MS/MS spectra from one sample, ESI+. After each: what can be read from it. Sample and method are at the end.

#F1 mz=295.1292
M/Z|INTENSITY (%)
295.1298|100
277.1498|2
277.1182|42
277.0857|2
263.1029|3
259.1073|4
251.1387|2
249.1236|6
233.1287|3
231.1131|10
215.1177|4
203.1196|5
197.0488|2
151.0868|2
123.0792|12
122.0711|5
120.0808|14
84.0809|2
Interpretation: Ion formula C14H19N2O5+; adduct and structure open. (p = 1.00). Retention 1.7 min.
Fragment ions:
- 84.0809 = C5H10N+
- 120.0808 = C8H10N+
- 151.0868 = C8H11N2O+
- 215.1177 = C13H15N2O+ (CH4O4 lost)
- 231.1131 = C13H15N2O2+ (CH2O2 + H2O lost)
- 233.1287 = C13H17N2O2+ (CH2O3 lost)
- 249.1236 = C13H17N2O3+ (CH2O2 lost)
- 251.1387 = C13H19N2O3+ (CO2 lost)
- 259.1073 = C14H15N2O3+ (2 H2O lost)
- 263.1029 = C13H15N2O4+ (CH4O lost)
- 277.1182 = C14H17N2O4+ (H2O lost)
- 295.1298 = C14H19N2O5+ (precursor)

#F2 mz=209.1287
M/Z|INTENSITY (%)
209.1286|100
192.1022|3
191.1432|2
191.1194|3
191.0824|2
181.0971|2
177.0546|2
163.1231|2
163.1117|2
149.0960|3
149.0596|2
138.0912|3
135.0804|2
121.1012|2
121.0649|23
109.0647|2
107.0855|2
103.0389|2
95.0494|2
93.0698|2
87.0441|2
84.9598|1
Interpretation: Ion formula C11H17N2O2+; adduct and structure open. (p = 0.99). Retention 1.9 min.
Fragment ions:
- 87.0441 = C4H7O2+
- 93.0698 = C7H9+
- 95.0494 = C6H7O+
- 107.0855 = C8H11+
- 109.0647 = C7H9O+
- 121.0649 = C8H9O+ (C3H8N2O lost)
- 138.0912 = C8H12NO+ (C3H5NO lost)
- 149.0596 = C9H9O2+ (C2H8N2 lost)
- 149.0960 = C10H13O+ (CH4N2O lost)
- 163.1231 = C10H15N2+ (CH2O2 lost)
- 181.0971 = C9H13N2O2+ (C2H4 lost)
- 192.1022 = C11H14NO2+ (NH3 lost)
- 209.1286 = C11H17N2O2+ (precursor)

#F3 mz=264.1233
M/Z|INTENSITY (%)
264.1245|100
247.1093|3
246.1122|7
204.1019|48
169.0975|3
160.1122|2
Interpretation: Ion formula C14H18NO4+; adduct and structure open. (p = 1.00). Retention 2.0 min.
Fragment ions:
- 160.1122 = C11H14N+
- 204.1019 = C12H14NO2+ (C2H4O2 lost)
- 246.1122 = C14H16NO3+ (H2O lost)
- 264.1245 = C14H18NO4+ (precursor)

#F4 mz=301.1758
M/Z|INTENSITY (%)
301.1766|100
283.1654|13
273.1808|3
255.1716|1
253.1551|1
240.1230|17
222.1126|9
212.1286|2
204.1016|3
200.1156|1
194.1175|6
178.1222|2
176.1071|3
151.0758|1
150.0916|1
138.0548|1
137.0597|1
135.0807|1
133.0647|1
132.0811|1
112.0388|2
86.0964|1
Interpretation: Ion formula C14H25N2O5+; adduct and structure open. (p = 0.94). Retention 2.0 min.
Fragment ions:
- 86.0964 = C5H12N+
- 112.0388 = C5H6NO2+
- 132.0811 = C9H10N+
- 133.0647 = C9H9O+
- 137.0597 = C8H9O2+
- 138.0548 = C7H8NO2+
- 150.0916 = C9H12NO+
- 151.0758 = C9H11O2+
- 176.1071 = C11H14NO+
- 178.1222 = C11H16NO+
- 194.1175 = C11H16NO2+
- 204.1016 = C12H14NO2+ (C2H11NO3 lost)
- 212.1286 = C11H18NO3+ (C3H7NO2 lost)
- 222.1126 = C12H16NO3+ (C2H9NO2 lost)
- 240.1230 = C12H18NO4+ (C2H7NO lost)
- 253.1551 = C13H21N2O3+ (CH4O2 lost)
- 273.1808 = C13H25N2O4+ (CO lost)
- 283.1654 = C14H23N2O4+ (H2O lost)
- 301.1766 = C14H25N2O5+ (precursor)

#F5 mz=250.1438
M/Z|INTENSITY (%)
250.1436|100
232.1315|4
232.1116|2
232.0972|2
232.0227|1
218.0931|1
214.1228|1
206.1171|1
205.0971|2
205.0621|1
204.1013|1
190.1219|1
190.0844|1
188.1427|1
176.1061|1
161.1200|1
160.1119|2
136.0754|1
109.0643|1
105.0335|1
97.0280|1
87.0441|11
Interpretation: Ion formula C14H20NO3+; adduct and structure open. (p = 0.97). Retention 2.1 min.
Fragment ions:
- 87.0441 = C4H7O2+
- 97.0280 = C5H5O2+
- 105.0335 = C7H5O+
- 109.0643 = C7H9O+
- 136.0754 = C8H10NO+
- 160.1119 = C11H14N+ (C3H6O3 lost)
- 176.1061 = C11H14NO+ (C3H6O2 lost)
- 188.1427 = C13H18N+ (CH2O3 lost)
- 190.1219 = C12H16NO+ (C2H4O2 lost)
- 204.1013 = C12H14NO2+ (C2H6O lost)
- 206.1171 = C12H16NO2+ (C2H4O lost)
- 214.1228 = C14H16NO+ (2 H2O lost)
- 218.0931 = C13H14O3+•
- 250.1436 = C14H20NO3+ (precursor)

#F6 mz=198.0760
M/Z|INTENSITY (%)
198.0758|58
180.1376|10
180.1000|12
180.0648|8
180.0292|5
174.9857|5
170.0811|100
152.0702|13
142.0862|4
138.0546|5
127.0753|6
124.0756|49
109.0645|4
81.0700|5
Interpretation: Ion formula C9H12NO4+; adduct and structure open. (p = 1.00). Retention 2.2 min.
Fragment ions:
- 81.0700 = C6H9+
- 109.0645 = C7H9O+ (C2H3NO3 lost)
- 124.0756 = C7H10NO+ (C2H2O3 lost)
- 127.0753 = C7H11O2+ (C2HNO2 lost)
- 138.0546 = C7H8NO2+ (C2H4O2 lost)
- 142.0862 = C7H12NO2+ (C2O2 lost)
- 152.0702 = C8H10NO2+ (CH2O2 lost)
- 170.0811 = C8H12NO3+ (CO lost)
- 180.0648 = C9H10NO3+ (H2O lost)
- 198.0758 = C9H12NO4+ (precursor)

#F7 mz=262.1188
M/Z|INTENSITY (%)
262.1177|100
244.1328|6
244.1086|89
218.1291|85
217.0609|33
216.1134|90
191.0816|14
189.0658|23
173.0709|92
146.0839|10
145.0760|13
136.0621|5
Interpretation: Likely formula C13H15N3O3 ([M+H]+, ion C13H16N3O3+). (p = 0.80). Retention 2.2 min.
Fragment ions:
- 145.0760 = C9H9N2+
- 146.0839 = C9H10N2+•
- 173.0709 = C10H9N2O+ (C3H7NO2 lost)
- 189.0658 = C10H9N2O2+ (C3H7NO lost)
- 191.0816 = C10H11N2O2+ (C3H5NO lost)
- 216.1134 = C12H14N3O+ (CH2O2 lost)
- 217.0609 = C11H9N2O3+ (C2H7N lost)
- 218.1291 = C12H16N3O+ (CO2 lost)
- 244.1086 = C13H14N3O2+ (H2O lost)
- 262.1177 = C13H16N3O3+ (precursor)

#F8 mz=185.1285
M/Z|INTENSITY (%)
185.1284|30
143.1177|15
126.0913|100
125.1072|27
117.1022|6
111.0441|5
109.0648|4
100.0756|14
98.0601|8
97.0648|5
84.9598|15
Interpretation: Tentative composition C9H17N2O2+. (p = 0.81). Retention 2.2 min.
Fragment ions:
- 97.0648 = C6H9O+ (C3H8N2O lost)
- 98.0601 = C5H8NO+ (C4H9NO lost)
- 100.0756 = C5H10NO+ (C4H7NO lost)
- 109.0648 = C7H9O+ (C2H8N2O lost)
- 111.0441 = C6H7O2+ (C3H10N2 lost)
- 117.1022 = C5H13N2O+ (C4H4O lost)
- 125.1072 = C7H13N2+ (C2H4O2 lost)
- 126.0913 = C7H12NO+ (C2H5NO lost)
- 143.1177 = C7H15N2O+ (C2H2O lost)
- 185.1284 = C9H17N2O2+ (precursor)

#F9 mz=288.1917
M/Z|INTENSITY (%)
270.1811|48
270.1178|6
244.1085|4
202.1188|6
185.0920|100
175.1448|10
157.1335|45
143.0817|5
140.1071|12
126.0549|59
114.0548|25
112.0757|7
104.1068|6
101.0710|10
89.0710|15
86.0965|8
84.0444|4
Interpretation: Likely formula C13H25N3O4 ([M+H]+, ion C13H26N3O4+). (p = 0.97). Retention 2.2 min.
Fragment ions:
- 84.0444 = C4H6NO+
- 86.0965 = C5H12N+
- 89.0710 = C3H9N2O+
- 101.0710 = C4H9N2O+
- 104.1068 = C5H14NO+
- 112.0757 = C6H10NO+
- 114.0548 = C5H8NO2+
- 126.0549 = C6H8NO2+
- 140.1071 = C8H14NO+
- 143.0817 = C6H11N2O2+
- 157.1335 = C8H17N2O+
- 175.1448 = C8H19N2O2+
- 185.0920 = C8H13N2O3+
- 202.1188 = C8H16N3O3+ (C5H10O lost)
- 270.1811 = C13H24N3O3+ (H2O lost)

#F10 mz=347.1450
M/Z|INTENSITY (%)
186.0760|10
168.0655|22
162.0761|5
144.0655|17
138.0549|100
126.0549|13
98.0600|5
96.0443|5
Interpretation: Ion formula C14H23N2O8+; adduct and structure open. Likely class: Organooxygen compounds. (p = 0.99). Retention 2.6 min.
Fragment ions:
- 96.0443 = C5H6NO+
- 98.0600 = C5H8NO+
- 126.0549 = C6H8NO2+
- 138.0549 = C7H8NO2+
- 144.0655 = C6H10NO3+
- 162.0761 = C6H12NO4+
- 168.0655 = C8H10NO3+
- 186.0760 = C8H12NO4+

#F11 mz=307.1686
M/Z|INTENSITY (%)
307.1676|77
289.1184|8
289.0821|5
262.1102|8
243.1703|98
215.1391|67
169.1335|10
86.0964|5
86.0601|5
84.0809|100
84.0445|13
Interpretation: Level 4: C13H26N2O4S | [M+H]+. Retention 2.6 min.
Fragment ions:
- 84.0445 = C4H6NO+
- 84.0809 = C5H10N+
- 86.0601 = C4H8NO+
- 86.0964 = C5H12N+
- 169.1335 = C9H17N2O+
- 215.1391 = C10H19N2O3+ (C3H8OS lost)
- 243.1703 = C12H23N2O3+ (CH4OS lost)
- 262.1102 = C11H20NO4S+ (C2H7N lost)
- 307.1676 = C13H27N2O4S+ (precursor)

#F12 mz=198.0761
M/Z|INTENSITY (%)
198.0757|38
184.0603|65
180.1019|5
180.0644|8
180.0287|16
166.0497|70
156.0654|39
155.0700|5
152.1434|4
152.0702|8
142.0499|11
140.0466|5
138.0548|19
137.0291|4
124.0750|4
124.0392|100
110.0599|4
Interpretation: Ion formula C9H12NO4+; adduct and structure open. (p = 1.00). Retention 2.7 min.
Fragment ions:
- 110.0599 = C6H8NO+ (C3H4O3 lost)
- 124.0392 = C6H6NO2+ (C3H6O2 lost)
- 124.0750 = C7H10NO+ (C2H2O3 lost)
- 138.0548 = C7H8NO2+ (C2H4O2 lost)
- 142.0499 = C6H8NO3+ (C3H4O lost)
- 152.0702 = C8H10NO2+ (CH2O2 lost)
- 155.0700 = C8H11O3+ (HNCO lost)
- 156.0654 = C7H10NO3+ (C2H2O lost)
- 166.0497 = C8H8NO3+ (CH4O lost)
- 184.0603 = C8H10NO4+ (CH2 lost)
- 198.0757 = C9H12NO4+ (precursor)

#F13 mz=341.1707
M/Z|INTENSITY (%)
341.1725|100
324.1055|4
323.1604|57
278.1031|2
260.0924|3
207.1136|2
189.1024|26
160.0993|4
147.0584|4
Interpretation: Tentative composition C16H25N2O6+. (p = 0.69). Retention 2.8 min.
Fragment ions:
- 189.1024 = C11H13N2O+
- 207.1136 = C11H15N2O2+
- 260.0924 = C14H14NO4+ (C2H11NO2 lost)
- 278.1031 = C14H16NO5+ (C2H9NO lost)
- 323.1604 = C16H23N2O5+ (H2O lost)
- 341.1725 = C16H25N2O6+ (precursor)

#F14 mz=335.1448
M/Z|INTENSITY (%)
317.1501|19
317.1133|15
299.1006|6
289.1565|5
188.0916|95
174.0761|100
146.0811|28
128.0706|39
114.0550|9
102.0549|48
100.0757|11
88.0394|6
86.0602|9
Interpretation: Likely formula C13H22N2O8 ([M+H]+, ion C13H23N2O8+). Likely class: Carboxylic acids and derivatives. (p = 0.97). Retention 2.9 min.
Fragment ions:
- 86.0602 = C4H8NO+
- 88.0394 = C3H6NO2+
- 100.0757 = C5H10NO+
- 102.0549 = C4H8NO2+
- 114.0550 = C5H8NO2+
- 128.0706 = C6H10NO2+
- 146.0811 = C6H12NO3+
- 174.0761 = C7H12NO4+
- 188.0916 = C8H14NO4+
Chance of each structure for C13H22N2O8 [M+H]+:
- 0.31 COC(=O)CN(CCN(CC(=O)OC)CC(=O)OC)CC(=O)O
- 0.69 other

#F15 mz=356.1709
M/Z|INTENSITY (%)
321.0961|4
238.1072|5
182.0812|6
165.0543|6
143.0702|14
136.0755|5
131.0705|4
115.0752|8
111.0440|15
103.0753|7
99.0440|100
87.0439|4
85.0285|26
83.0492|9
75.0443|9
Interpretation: Ion formula C17H26NO7+; adduct and structure open. (p = 0.98). Retention 3.0 min.
Fragment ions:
- 75.0443 = C3H7O2+
- 83.0492 = C5H7O+
- 85.0285 = C4H5O2+
- 87.0439 = C4H7O2+
- 99.0440 = C5H7O2+
- 103.0753 = C5H11O2+
- 111.0440 = C6H7O2+
- 115.0752 = C6H11O2+
- 131.0705 = C6H11O3+
- 136.0755 = C8H10NO+
- 143.0702 = C7H11O3+
- 165.0543 = C9H9O3+
- 182.0812 = C9H12NO3+
- 238.1072 = C12H16NO4+

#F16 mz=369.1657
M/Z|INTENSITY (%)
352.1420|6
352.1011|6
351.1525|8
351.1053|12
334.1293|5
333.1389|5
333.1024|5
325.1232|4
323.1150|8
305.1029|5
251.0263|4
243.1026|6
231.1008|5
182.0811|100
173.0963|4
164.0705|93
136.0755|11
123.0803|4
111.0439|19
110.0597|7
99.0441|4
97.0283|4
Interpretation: Ion formula C17H25N2O7+; adduct and structure open. (p = 0.93). Retention 3.1 min.
Fragment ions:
- 97.0283 = C5H5O2+
- 99.0441 = C5H7O2+
- 110.0597 = C6H8NO+
- 111.0439 = C6H7O2+
- 136.0755 = C8H10NO+
- 164.0705 = C9H10NO2+
- 173.0963 = C12H13O+
- 182.0811 = C9H12NO3+
- 231.1008 = C14H15O3+
- 305.1029 = C16H17O6+ (CH8N2O lost)
- 334.1293 = C17H20NO6+ (H2O + NH3 lost)

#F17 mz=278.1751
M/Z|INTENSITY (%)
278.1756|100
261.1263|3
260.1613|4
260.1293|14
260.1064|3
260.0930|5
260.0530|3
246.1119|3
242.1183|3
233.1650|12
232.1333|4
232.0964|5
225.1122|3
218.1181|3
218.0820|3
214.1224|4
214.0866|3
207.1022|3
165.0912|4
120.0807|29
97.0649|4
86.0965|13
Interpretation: Ion formula C16H24NO3+; adduct and structure open. (p = 1.00). Retention 3.4 min.
Fragment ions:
- 86.0965 = C5H12N+
- 97.0649 = C6H9O+
- 120.0807 = C8H10N+
- 165.0912 = C10H13O2+
- 207.1022 = C12H15O3+ (C4H9N lost)
- 214.1224 = C14H16NO+ (C2H8O2 lost)
- 218.1181 = C13H16NO2+ (C3H8O lost)
- 232.1333 = C14H18NO2+ (C2H6O lost)
- 278.1756 = C16H24NO3+ (precursor)

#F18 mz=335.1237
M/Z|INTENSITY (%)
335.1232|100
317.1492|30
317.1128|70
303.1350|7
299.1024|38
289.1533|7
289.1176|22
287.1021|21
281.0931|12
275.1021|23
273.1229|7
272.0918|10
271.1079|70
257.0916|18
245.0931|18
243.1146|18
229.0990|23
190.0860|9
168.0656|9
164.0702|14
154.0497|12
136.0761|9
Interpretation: Ion formula C16H19N2O6+; adduct and structure open. (p = 0.95). Retention 3.4 min.
Fragment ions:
- 136.0761 = C8H10NO+
- 154.0497 = C7H8NO3+
- 164.0702 = C9H10NO2+
- 168.0656 = C8H10NO3+
- 190.0860 = C11H12NO2+
- 257.0916 = C14H13N2O3+ (C2H6O3 lost)
- 271.1079 = C15H15N2O3+ (CH2O2 + H2O lost)
- 272.0918 = C15H14NO4+ (CH5NO2 lost)
- 273.1229 = C15H17N2O3+ (CH2O3 lost)
- 275.1021 = C14H15N2O4+ (C2H4O2 lost)
- 287.1021 = C15H15N2O4+ (CH4O2 lost)
- 289.1176 = C15H17N2O4+ (CH2O2 lost)
- 299.1024 = C16H15N2O4+ (2 H2O lost)
- 317.1128 = C16H17N2O5+ (H2O lost)
- 335.1232 = C16H19N2O6+ (precursor)

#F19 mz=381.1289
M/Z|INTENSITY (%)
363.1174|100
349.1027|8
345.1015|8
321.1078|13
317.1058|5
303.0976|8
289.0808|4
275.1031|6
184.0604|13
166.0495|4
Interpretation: Likely formula C17H20N2O8 ([M+H]+, ion C17H21N2O8+). (p = 0.78). Retention 3.5 min.
Fragment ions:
- 166.0495 = C8H8NO3+
- 184.0604 = C8H10NO4+
- 275.1031 = C14H15N2O4+
- 303.0976 = C15H15N2O5+ (C2H6O3 lost)
- 321.1078 = C15H17N2O6+ (C2H4O2 lost)
- 349.1027 = C16H17N2O7+ (CH4O lost)
- 363.1174 = C17H19N2O7+ (H2O lost)

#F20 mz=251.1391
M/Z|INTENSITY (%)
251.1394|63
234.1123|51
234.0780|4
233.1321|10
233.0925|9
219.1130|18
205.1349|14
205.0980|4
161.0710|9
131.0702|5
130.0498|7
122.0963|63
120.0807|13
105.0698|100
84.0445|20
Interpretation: Likely formula C13H18N2O3 ([M+H]+, ion C13H19N2O3+). Likely class: Carboxylic acids and derivatives. (p = 0.94). Retention 3.6 min.
Fragment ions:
- 84.0445 = C4H6NO+
- 105.0698 = C8H9+
- 120.0807 = C8H10N+
- 122.0963 = C8H12N+
- 130.0498 = C5H8NO3+
- 131.0702 = C6H11O3+
- 161.0710 = C9H9N2O+ (C4H10O2 lost)
- 205.0980 = C11H13N2O2+ (C2H6O lost)
- 219.1130 = C12H15N2O2+ (CH4O lost)
- 234.1123 = C13H16NO3+ (NH3 lost)
- 251.1394 = C13H19N2O3+ (precursor)
Chance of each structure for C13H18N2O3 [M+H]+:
- 0.23 2-amino-5-oxo-5-(2-phenylethylamino)pentanoic acid, NC(CCC(=O)NCCc1ccccc1)C(=O)O (in silico)
- 0.77 other

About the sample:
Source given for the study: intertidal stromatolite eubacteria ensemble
Instrument: Q Exactive
Study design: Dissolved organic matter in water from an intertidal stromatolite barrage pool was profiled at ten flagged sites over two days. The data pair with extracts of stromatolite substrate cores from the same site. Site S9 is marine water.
Run details: method: C18 reverse phase, positive ESI, Q Exactive; extract: methanol (100%); site: S8; material: pool water (dissolved organic matter); setting: stromatolite barrage pool
Dataset: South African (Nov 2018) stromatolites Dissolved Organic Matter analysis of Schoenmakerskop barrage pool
